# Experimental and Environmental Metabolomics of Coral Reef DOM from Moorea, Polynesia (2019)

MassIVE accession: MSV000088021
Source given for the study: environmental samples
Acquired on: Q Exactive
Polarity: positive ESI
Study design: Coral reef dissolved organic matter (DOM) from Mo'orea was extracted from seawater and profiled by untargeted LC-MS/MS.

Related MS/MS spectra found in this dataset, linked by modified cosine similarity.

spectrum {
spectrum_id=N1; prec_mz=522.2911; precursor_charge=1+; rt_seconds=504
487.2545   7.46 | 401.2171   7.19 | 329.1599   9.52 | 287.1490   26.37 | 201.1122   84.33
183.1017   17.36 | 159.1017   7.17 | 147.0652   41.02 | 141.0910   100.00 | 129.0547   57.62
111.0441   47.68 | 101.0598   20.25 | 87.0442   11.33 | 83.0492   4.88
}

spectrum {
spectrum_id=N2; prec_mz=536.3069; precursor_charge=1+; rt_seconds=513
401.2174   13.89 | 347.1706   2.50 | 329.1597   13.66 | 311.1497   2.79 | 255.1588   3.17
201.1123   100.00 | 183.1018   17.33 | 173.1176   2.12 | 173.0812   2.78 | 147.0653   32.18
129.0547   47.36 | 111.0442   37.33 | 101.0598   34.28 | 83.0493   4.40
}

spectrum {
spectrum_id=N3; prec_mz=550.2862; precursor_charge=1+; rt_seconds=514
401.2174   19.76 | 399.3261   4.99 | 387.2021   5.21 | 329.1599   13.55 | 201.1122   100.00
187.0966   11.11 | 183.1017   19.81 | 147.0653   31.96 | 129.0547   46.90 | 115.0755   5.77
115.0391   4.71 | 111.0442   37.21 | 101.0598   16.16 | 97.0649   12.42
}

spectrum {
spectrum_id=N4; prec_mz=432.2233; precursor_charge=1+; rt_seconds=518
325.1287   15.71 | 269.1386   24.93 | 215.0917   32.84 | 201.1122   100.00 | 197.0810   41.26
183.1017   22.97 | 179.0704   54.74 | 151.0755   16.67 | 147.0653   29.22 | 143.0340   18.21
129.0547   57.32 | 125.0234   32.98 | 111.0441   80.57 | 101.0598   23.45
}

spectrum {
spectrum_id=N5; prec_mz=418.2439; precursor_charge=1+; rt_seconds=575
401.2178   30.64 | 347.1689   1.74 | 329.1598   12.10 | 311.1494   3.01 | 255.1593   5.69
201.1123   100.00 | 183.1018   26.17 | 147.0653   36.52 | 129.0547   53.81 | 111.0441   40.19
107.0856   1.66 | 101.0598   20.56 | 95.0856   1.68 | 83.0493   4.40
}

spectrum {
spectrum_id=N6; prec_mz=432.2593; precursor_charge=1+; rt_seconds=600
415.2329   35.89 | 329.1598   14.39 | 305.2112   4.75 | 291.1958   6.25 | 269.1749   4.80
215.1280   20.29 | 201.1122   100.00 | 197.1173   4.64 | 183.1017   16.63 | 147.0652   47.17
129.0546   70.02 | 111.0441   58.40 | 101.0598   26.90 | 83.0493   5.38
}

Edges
N2 = N5 +C5H10O3 (118.0630)
N6 = N5 +CH2 (14.0154)
N3 = N5 +C5H8O4 (132.0423)
N1 = N5 +C4H8O3 (104.0472)
N4 = N5 +O -H2 (13.9793)

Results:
N5: Formula C20H32O8, ion [M+NH4]+. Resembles (AA-BD)2 cylic (O=C1CCCCC(=O)OCCCCOC(=O)CCCCC(=O)OCCCCO1) but not peak for peak; possibly an isomer.
N2: Likely formula C25H42O11 ([M+NH4]+, ion C25H46NO11+).
N6: Likely formula C21H34O8 ([M+NH4]+, ion C21H38NO8+).
N3: Likely formula C25H40O12 ([M+NH4]+, ion C25H44NO12+). Class: Carboxylic acids and derivatives.
N1: Likely formula C24H40O11 ([M+NH4]+, ion C24H44NO11+).
N4: Likely formula C20H30O9 ([M+NH4]+, ion C20H34NO9+).
